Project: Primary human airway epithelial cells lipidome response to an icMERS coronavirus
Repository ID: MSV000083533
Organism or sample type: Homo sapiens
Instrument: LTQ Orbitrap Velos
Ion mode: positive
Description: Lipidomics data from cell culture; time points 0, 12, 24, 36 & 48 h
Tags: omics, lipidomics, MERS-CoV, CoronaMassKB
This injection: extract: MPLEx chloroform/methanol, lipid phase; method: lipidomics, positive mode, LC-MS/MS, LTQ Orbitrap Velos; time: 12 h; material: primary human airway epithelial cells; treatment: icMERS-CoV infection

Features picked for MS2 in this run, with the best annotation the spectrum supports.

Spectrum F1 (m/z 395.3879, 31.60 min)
(395.387 11%) (precursor)
(377.347 4%)
(363.253 3%)
(335.228 4%)
(273.186 3%)
(233.226 10%)
(219.211 4%)
(205.195 4%) (C15H25+)
(193.195 11%) (C14H25+)
(191.179 20%) (C14H23+)
(179.179 10%) (C13H23+)
(177.164 10%) (C13H21+)
(167.143 3%)
(165.164 22%) (C12H21+)
(163.148 8%) (C12H19+)
(153.164 3%)
(151.148 58%) (C11H19+)
(149.132 21%) (C11H17+)
(140.143 6%)
(139.148 6%) (C10H19+)
(137.132 47%) (C10H17+)
(135.117 8%) (C10H15+)
(127.112 18%) (C8H15O+)
(125.132 26%) (C9H17+)
(125.096 3%)
(123.117 72%) (C9H15+)
(121.101 7%) (C9H13+)
(111.117 67%) (C8H15+)
(109.101 100%) (C8H13+)
(107.086 4%)
(99.092 5%)
(97.101 58%) (C7H13+)
(95.086 47%) (C7H11+)
-> C26H51O2+; most likely C26H50O2 as [M+H]+. No structure assigned.

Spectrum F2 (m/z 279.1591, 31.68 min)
(149.023 100%) (C8H5O3+)
-> C16H23O4+; most likely C16H22O4 as [M+H]+. No structure assigned. Class: Benzene and substituted derivatives.
Candidates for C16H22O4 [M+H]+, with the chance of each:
  30% Dibutyl phthalate, CCCCOC(=O)c1ccccc1C(=O)OCCCC
  7% Diisobutyl phthalate, CC(C)COC(=O)c1ccccc1C(=O)OCC(C)C
  6% Octyl hydrogen phthalate, CCCCCCCCOC(=O)c1ccccc1C(=O)O
  57% none of these

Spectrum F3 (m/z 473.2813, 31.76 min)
(473.283 11%) (precursor)
(417.218 100%) (C24H34O4P+)
(363.172 4%)
(361.156 54%) (C20H26O4P+)
(319.109 3%)
(305.094 9%) (C16H18O4P+)
-> C28H42O4P+; most likely C28H41O4P as [M+H]+. No structure assigned.
Candidates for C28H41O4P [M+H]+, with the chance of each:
  49% CC(C)(C)c1cc2c(c(C(C)(C)C)c1)OP(=O)(O)Oc1c-2cc(C(C)(C)C)cc1C(C)(C)C
  3% CCCc1cc2c(c(C(C)(C)C)c1)OP(=O)(O)Oc1c(cc(CCC)cc1C(C)(C)C)CC2
  48% none of these

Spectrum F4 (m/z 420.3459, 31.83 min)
(420.348 45%) (precursor)
(402.337 12%) (C26H44NO2+)
(384.326 5%) (C26H42NO+)
(300.290 66%) (C18H38NO2+)
(282.279 54%) (C18H36NO+)
(270.279 5%) (C17H36NO+)
(264.269 3%)
(252.269 3%)
(164.107 100%) (C10H14NO+)
(105.070 15%) (C8H9+)
-> C26H46NO3+; most likely C26H45NO3 as [M+H]+. No structure assigned.

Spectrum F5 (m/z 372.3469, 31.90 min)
(354.337 13%) (C22H44NO2+)
(336.326 5%) (C22H42NO+)
(300.324 4%)
(300.290 53%) (C18H38NO2+)
(296.331 8%) (C20H42N+)
(282.279 40%) (C18H36NO+)
(270.279 3%)
(116.107 100%) (C6H14NO+)
-> C22H46NO3+; most likely C22H45NO3 as [M+H]+. No structure assigned.

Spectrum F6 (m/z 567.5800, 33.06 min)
(322.015 4%)
(312.297 28%)
(311.294 11%) (C20H39O2+)
(284.295 100%) (C18H38NO+)
(211.205 5%) (C14H27O+)
(117.070 8%) (C9H9+)
(95.086 4%)
-> The ion is C36H75N2O2+.

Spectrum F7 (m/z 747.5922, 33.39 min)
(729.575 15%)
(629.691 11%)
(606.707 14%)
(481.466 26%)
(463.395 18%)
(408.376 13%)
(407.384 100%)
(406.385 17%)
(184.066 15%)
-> No annotation.

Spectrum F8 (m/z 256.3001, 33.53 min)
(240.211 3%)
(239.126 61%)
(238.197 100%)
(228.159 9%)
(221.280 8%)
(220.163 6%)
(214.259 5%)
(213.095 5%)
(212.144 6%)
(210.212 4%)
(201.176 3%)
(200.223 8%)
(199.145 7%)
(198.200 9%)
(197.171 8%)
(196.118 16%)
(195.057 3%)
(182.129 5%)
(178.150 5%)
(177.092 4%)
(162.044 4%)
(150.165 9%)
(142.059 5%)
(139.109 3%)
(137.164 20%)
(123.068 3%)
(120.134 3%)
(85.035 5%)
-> Unknown.

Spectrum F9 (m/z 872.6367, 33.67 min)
(687.627 73%) (C45H83O4+)
(584.817 3%)
(352.283 3%)
(349.347 11%) (C24H45O+)
(339.287 5%)
(265.254 7%) (C18H33O+)
(246.941 7%)
(205.005 3%)
(192.994 3%)
(184.073 100%)
(121.102 5%) (C9H13+)
(111.116 4%)
(95.086 11%) (C7H11+)
-> PS 42:2, C48H90NO10P, [M+H]+; phosphatidylserine by its class-specific fragments. Sum composition; the individual chains are not resolved.

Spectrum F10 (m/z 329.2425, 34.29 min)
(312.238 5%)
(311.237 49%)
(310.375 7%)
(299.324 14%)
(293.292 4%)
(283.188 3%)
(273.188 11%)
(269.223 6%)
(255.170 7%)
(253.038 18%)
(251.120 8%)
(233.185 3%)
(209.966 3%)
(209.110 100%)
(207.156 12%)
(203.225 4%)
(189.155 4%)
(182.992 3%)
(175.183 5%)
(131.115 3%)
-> Unassigned.

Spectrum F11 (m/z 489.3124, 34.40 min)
(433.250 13%) (C25H38O4P+)
(377.188 100%) (C21H30O4P+)
(321.125 48%) (C17H22O4P+)
(265.063 8%) (C13H14O4P+)
-> C29H46O4P+; most likely C29H45O4P as [M+H]+. No structure assigned.
Candidates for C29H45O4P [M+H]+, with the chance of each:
  30% bis(2,4-ditert-butylphenyl) methyl phosphate, COP(=O)(Oc1ccc(C(C)(C)C)cc1C(C)(C)C)Oc1ccc(C(C)(C)C)cc1C(C)(C)C
  8% Cc1cc(C(C)(C)C)c(OP(=O)(O)Oc2ccc(C(C)(C)C)cc2C(C)(C)C)c(C(C)(C)C)c1 (in silico)
  62% none of these

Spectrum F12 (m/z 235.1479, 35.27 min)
(207.080 5%)
(157.101 17%) (C12H13+)
(143.085 6%) (C11H11+)
(131.085 61%) (C10H11+)
(118.123 8%)
(117.070 100%) (C9H9+)
(105.070 11%) (C8H9+)
(105.034 6%)
(91.054 33%) (C7H7+)
-> The ion is C18H19+.

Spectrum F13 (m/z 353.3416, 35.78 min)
(353.340 68%) (precursor)
(335.332 8%) (C23H43O+)
(317.319 7%) (C23H41+)
(297.185 5%)
(277.291 6%)
(265.140 7%)
(193.195 5%) (C14H25+)
(191.180 16%) (C14H23+)
(179.180 4%)
(177.164 8%) (C13H21+)
(167.143 8%) (C11H19O+)
(165.164 5%) (C12H21+)
(163.148 11%) (C12H19+)
(153.127 3%)
(151.148 34%) (C11H19+)
(149.132 51%) (C11H17+)
(139.148 3%)
(139.112 8%) (C9H15O+)
(137.132 23%) (C10H17+)
(135.117 16%) (C10H15+)
(127.112 10%) (C8H15O+)
(125.132 15%) (C9H17+)
(125.096 31%) (C8H13O+)
(123.117 47%) (C9H15+)
(121.101 24%) (C9H13+)
(115.075 10%) (C6H11O2+)
(113.096 3%)
(111.117 42%) (C8H15+)
(109.101 100%) (C8H13+)
(107.086 21%) (C8H11+)
(105.034 4%)
(99.080 5%) (C6H11O+)
(97.101 44%) (C7H13+)
(97.065 5%) (C6H9O+)
(95.086 36%) (C7H11+)
(93.070 4%) (C7H9+)
-> C23H45O2+; most likely C23H44O2 as [M+H]+. No structure assigned.

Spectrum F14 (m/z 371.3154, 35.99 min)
(353.394 9%)
(352.393 17%)
(350.985 4%)
(350.065 3%)
(341.360 27%)
(340.357 5%)
(329.323 5%)
(328.154 6%)
(325.328 8%)
(323.349 4%)
(312.297 14%)
(267.137 11%)
(259.170 4%)
(252.779 4%)
(240.142 3%)
(203.143 6%) (C14H19O+)
(195.094 4%)
(195.036 40%)
(153.143 3%)
(149.060 6%)
(147.065 12%) (C6H11O4+)
(135.118 4%)
(129.054 79%) (C6H9O3+)
(123.117 6%) (C9H15+)
(121.100 4%)
(117.070 4%) (C9H9+)
(116.968 26%)
(111.044 100%) (C6H7O2+)
(109.101 6%) (C8H13+)
(105.070 5%) (C8H9+)
(105.033 9%) (C7H5O+)
(101.060 64%) (C5H9O2+)
(95.086 7%) (C7H11+)
(91.054 10%) (C7H7+)
-> The ion is C22H43O4+.

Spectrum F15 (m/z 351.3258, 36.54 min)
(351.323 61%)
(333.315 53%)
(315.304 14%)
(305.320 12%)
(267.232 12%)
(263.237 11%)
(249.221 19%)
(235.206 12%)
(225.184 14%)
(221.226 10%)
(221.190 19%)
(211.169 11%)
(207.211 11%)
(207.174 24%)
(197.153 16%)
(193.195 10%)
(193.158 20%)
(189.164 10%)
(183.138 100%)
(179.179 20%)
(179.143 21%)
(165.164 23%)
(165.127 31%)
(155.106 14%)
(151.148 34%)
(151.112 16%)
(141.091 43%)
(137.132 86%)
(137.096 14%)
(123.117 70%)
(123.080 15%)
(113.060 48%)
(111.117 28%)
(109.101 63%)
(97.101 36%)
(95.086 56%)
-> Unknown.

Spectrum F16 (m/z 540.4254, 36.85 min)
(540.425 36%) (precursor)
(366.336 4%) (C23H44NO2+)
(340.321 100%) (C21H42NO2+)
(300.289 5%) (C18H38NO2+)
(283.263 9%) (C18H35O2+)
(123.117 24%) (C9H15+)
-> C31H58NO6+; most likely C31H57NO6 as [M+H]+. No structure assigned. Class: Fatty Acyls.
Candidates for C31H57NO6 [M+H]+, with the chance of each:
  22% CCCCCCCCCCCCCCCC(=O)OCCN1C(C)(C)CC(OC(=O)CCC(=O)O)CC1(C)C (in silico)
  78% none of these

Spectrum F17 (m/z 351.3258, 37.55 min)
(351.327 63%) (precursor)
(333.316 54%) (C23H41O+)
(315.304 20%) (C23H39+)
(267.231 14%) (C17H31O2+)
(249.221 22%) (C17H29O+)
(225.185 16%) (C14H25O2+)
(221.226 14%) (C16H29+)
(221.190 17%) (C15H25O+)
(207.211 13%) (C15H27+)
(207.175 22%) (C14H23O+)
(197.154 15%) (C12H21O2+)
(193.195 13%) (C14H25+)
(193.159 16%) (C13H21O+)
(189.164 13%) (C14H21+)
(183.138 68%) (C11H19O2+)
(179.180 31%) (C13H23+)
(179.143 25%) (C12H19O+)
(165.164 30%) (C12H21+)
(165.127 26%) (C11H17O+)
(163.148 13%) (C12H19+)
(155.107 12%) (C9H15O2+)
(151.148 48%) (C11H19+)
(151.112 14%) (C10H15O+)
(141.091 20%) (C8H13O2+)
(137.132 100%) (C10H17+)
(137.096 21%) (C9H13O+)
(135.117 13%) (C10H15+)
(125.133 12%) (C9H17+)
(123.117 97%) (C9H15+)
(123.081 14%) (C8H11O+)
(121.101 13%) (C9H13+)
(113.060 33%) (C6H9O2+)
(111.117 42%) (C8H15+)
(109.101 98%) (C8H13+)
(97.101 50%) (C7H13+)
(95.086 79%) (C7H11+)
-> The ion is C23H43O2+.

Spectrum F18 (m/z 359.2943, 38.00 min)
(359.293 4%) (precursor)
(239.237 24%) (C16H31O+)
(221.226 7%) (C16H29+)
(165.163 5%) (C12H21+)
(151.148 6%) (C11H19+)
(137.132 15%) (C10H17+)
(125.132 4%)
(123.117 36%) (C9H15+)
(121.065 15%) (C8H9O+)
(111.117 10%) (C8H15+)
(109.101 71%) (C8H13+)
(105.070 23%) (C8H9+)
(97.101 30%) (C7H13+)
(95.086 100%) (C7H11+)
-> The ion is C24H39O2+.
Candidates, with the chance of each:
  7% 1-Phenyloctadecane-1,3-dione, CCCCCCCCCCCCCCCC(=O)CC(=O)c1ccccc1 as [M+H]+
  4% [(2R)-2-hydroxy-2-phenylethyl] hexadecanoate, CCCCCCCCCCCCCCCC(=O)OCC(O)c1ccccc1 as [M+H-H2O]+
  3% (4-ethenylphenyl) hexadecanoate, C=Cc1ccc(OC(=O)CCCCCCCCCCCCCCC)cc1 as [M+H]+
  3% [(Z)-2-phenylethenyl] hexadecanoate, CCCCCCCCCCCCCCCC(=O)OC=Cc1ccccc1 as [M+H]+ (in silico)
  83% none of these
